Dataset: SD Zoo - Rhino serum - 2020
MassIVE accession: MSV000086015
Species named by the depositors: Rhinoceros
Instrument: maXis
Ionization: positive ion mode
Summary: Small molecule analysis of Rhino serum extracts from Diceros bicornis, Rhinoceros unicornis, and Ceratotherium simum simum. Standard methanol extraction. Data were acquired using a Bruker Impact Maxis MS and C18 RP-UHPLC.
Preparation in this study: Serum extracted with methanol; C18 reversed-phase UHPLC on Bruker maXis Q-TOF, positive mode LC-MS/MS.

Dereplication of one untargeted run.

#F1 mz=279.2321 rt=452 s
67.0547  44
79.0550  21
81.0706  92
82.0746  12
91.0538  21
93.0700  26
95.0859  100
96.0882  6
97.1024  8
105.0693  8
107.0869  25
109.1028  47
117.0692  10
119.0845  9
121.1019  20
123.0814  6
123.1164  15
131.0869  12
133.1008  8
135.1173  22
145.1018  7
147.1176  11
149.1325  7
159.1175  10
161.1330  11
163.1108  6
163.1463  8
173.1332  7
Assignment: Composition C18H31O2+; not identified further. Likely class: Fatty Acyls.
Peak formulas, by exact mass: 67.0547 C5H7+ | 79.0550 C6H7+ | 81.0706 C6H9+ | 91.0538 C7H7+ | 93.0700 C7H9+ | 95.0859 C7H11+ | 97.1024 C7H13+ | 105.0693 C8H9+ | 117.0692 C9H9+ | 121.1019 C9H13+ | 123.0814 C8H11O+ | 123.1164 C9H15+ | 133.1008 C10H13+ | 135.1173 C10H15+ | 145.1018 C11H13+ | 147.1176 C11H15+ | 149.1325 C11H17+ | 161.1330 C12H17+

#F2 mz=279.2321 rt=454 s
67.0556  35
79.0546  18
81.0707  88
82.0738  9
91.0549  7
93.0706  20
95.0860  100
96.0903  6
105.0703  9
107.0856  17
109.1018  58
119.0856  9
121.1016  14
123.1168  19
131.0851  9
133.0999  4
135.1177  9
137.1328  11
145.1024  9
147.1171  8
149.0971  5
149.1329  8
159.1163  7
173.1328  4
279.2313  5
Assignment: Composition C18H31O2+; not identified further. Likely class: Fatty Acyls.
Peak formulas, by exact mass: 79.0546 C6H7+ | 81.0707 C6H9+ | 91.0549 C7H7+ | 93.0706 C7H9+ | 95.0860 C7H11+ | 105.0703 C8H9+ | 107.0856 C8H11+ | 109.1018 C8H13+ | 119.0856 C9H11+ | 121.1016 C9H13+ | 123.1168 C9H15+ | 131.0851 C10H11+ | 135.1177 C10H15+ | 137.1328 C10H17+ | 145.1024 C11H13+ | 147.1171 C11H15+ | 149.0971 C10H13O+ | 149.1329 C11H17+ | 279.2313 C18H31O2+ precursor

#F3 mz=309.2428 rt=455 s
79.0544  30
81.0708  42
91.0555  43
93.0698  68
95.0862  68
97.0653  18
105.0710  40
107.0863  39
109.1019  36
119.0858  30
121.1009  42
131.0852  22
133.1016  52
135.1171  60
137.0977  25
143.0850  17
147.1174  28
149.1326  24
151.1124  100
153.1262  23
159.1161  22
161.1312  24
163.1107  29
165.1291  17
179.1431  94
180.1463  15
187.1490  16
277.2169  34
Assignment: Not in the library, but it fragments like FA 18:3;O offset by +14.0157 = +CH2. 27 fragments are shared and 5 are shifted. Likely C19H32O3, observed as [M+H]+. The formula is firmer than the structure.
Peak formulas, by exact mass: 79.0544 C6H7+ | 81.0708 C6H9+ | 93.0698 C7H9+ | 95.0862 C7H11+ | 97.0653 C6H9O+ | 105.0710 C8H9+ | 107.0863 C8H11+ | 109.1019 C8H13+ | 119.0858 C9H11+ | 121.1009 C9H13+ | 131.0852 C10H11+ | 133.1016 C10H13+ | 135.1171 C10H15+ | 147.1174 C11H15+ | 149.1326 C11H17+ | 151.1124 C10H15O+ | 179.1431 C12H19O+ | 277.2169 C18H29O2+ (CH4O lost)

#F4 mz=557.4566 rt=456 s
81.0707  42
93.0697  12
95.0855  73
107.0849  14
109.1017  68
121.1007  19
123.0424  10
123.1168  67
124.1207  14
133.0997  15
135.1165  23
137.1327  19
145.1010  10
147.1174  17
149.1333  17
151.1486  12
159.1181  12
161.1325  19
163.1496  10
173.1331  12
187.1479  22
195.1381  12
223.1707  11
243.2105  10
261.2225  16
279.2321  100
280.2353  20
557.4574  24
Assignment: Composition C36H61O4+; not identified further. Likely class: Fatty Acyls.
Peak formulas, by exact mass: 81.0707 C6H9+ | 93.0697 C7H9+ | 95.0855 C7H11+ | 107.0849 C8H11+ | 109.1017 C8H13+ | 121.1007 C9H13+ | 123.1168 C9H15+ | 135.1165 C10H15+ | 137.1327 C10H17+ | 145.1010 C11H13+ | 147.1174 C11H15+ | 149.1333 C11H17+ | 151.1486 C11H19+ | 159.1181 C12H15+ | 161.1325 C12H17+ | 173.1331 C13H17+ | 187.1479 C14H19+ | 195.1381 C12H19O2+ | 223.1707 C14H23O2+ | 243.2105 C18H27+ | 261.2225 C18H29O+ | 279.2321 C18H31O2+ | 557.4574 C36H61O4+ precursor

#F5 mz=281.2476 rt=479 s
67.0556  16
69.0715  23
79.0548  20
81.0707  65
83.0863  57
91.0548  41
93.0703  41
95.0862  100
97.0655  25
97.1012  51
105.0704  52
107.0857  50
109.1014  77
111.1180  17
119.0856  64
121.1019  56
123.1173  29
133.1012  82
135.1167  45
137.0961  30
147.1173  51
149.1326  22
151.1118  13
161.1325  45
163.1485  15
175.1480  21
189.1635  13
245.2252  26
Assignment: Composition C18H33O2+; not identified further. Likely class: Fatty Acyls.
Peak formulas, by exact mass: 79.0548 C6H7+ | 81.0707 C6H9+ | 83.0863 C6H11+ | 91.0548 C7H7+ | 93.0703 C7H9+ | 95.0862 C7H11+ | 97.0655 C6H9O+ | 97.1012 C7H13+ | 105.0704 C8H9+ | 107.0857 C8H11+ | 109.1014 C8H13+ | 111.1180 C8H15+ | 119.0856 C9H11+ | 121.1019 C9H13+ | 123.1173 C9H15+ | 133.1012 C10H13+ | 135.1167 C10H15+ | 137.0961 C9H13O+ | 147.1173 C11H15+ | 149.1326 C11H17+ | 151.1118 C10H15O+ | 163.1485 C12H19+

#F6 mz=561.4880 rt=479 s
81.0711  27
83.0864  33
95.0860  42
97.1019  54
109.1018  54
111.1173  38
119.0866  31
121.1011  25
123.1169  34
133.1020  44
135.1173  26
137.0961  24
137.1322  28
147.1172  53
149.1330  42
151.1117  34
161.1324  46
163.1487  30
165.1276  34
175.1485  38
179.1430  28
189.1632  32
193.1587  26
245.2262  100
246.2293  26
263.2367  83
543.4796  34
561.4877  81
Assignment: Composition C36H65O4+; not identified further. Likely class: Fatty Acyls.
Peak formulas, by exact mass: 81.0711 C6H9+ | 83.0864 C6H11+ | 95.0860 C7H11+ | 97.1019 C7H13+ | 109.1018 C8H13+ | 111.1173 C8H15+ | 119.0866 C9H11+ | 121.1011 C9H13+ | 123.1169 C9H15+ | 133.1020 C10H13+ | 135.1173 C10H15+ | 137.0961 C9H13O+ | 137.1322 C10H17+ | 147.1172 C11H15+ | 149.1330 C11H17+ | 151.1117 C10H15O+ | 161.1324 C12H17+ | 163.1487 C12H19+ | 165.1276 C11H17O+ | 175.1485 C13H19+ | 179.1430 C12H19O+ | 193.1587 C13H21O+ | 245.2262 C18H29+ | 263.2367 C18H31O+ | 543.4796 C36H63O3+ (H2O lost) | 561.4877 C36H65O4+ precursor

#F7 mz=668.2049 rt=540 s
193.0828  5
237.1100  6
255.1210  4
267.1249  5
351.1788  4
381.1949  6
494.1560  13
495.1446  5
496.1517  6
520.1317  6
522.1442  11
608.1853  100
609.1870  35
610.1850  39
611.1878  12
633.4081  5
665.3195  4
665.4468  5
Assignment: Not annotated.

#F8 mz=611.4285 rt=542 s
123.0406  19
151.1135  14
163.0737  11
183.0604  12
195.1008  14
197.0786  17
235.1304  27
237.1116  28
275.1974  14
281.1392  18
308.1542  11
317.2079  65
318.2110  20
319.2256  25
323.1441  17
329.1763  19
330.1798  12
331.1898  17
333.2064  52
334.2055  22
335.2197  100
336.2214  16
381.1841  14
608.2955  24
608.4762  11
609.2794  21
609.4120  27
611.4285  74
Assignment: No confident match or formula.

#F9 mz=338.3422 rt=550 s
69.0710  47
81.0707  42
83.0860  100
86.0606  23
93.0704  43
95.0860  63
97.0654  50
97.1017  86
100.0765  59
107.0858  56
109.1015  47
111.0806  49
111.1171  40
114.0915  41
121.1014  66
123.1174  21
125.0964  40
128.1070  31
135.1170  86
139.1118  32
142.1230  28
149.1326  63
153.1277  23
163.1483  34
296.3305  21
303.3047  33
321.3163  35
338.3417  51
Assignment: Composition C22H44NO+; not identified further. Likely class: Fatty Acyls.
Peak formulas, by exact mass: 69.0710 C5H9+ | 81.0707 C6H9+ | 83.0860 C6H11+ | 86.0606 C4H8NO+ | 93.0704 C7H9+ | 95.0860 C7H11+ | 97.0654 C6H9O+ | 97.1017 C7H13+ | 100.0765 C5H10NO+ | 107.0858 C8H11+ | 109.1015 C8H13+ | 111.0806 C7H11O+ | 111.1171 C8H15+ | 114.0915 C6H12NO+ | 121.1014 C9H13+ | 123.1174 C9H15+ | 125.0964 C8H13O+ | 128.1070 C7H14NO+ | 135.1170 C10H15+ | 139.1118 C9H15O+ | 142.1230 C8H16NO+ | 149.1326 C11H17+ | 153.1277 C10H17O+ | 163.1483 C12H19+ | 303.3047 C22H39+ (H2O + NH3 lost) | 321.3163 C22H41O+ (NH3 lost) | 338.3417 C22H44NO+ precursor

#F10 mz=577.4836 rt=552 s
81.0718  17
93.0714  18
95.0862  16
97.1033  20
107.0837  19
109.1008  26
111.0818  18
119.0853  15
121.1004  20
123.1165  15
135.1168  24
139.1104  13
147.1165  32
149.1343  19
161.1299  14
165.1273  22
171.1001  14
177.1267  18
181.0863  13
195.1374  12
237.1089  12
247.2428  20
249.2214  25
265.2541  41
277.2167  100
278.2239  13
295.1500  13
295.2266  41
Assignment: Composition C36H65O5+; not identified further.
Peak formulas, by exact mass: 95.0862 C7H11+ | 109.1008 C8H13+ | 119.0853 C9H11+ | 123.1165 C9H15+ | 135.1168 C10H15+ | 147.1165 C11H15+ | 165.1273 C11H17O+ | 181.0863 C10H13O3+ | 247.2428 C18H31+ | 249.2214 C17H29O+ | 265.2541 C18H33O+ | 277.2167 C18H29O2+ | 278.2239 C18H30O2+• | 295.2266 C18H31O3+
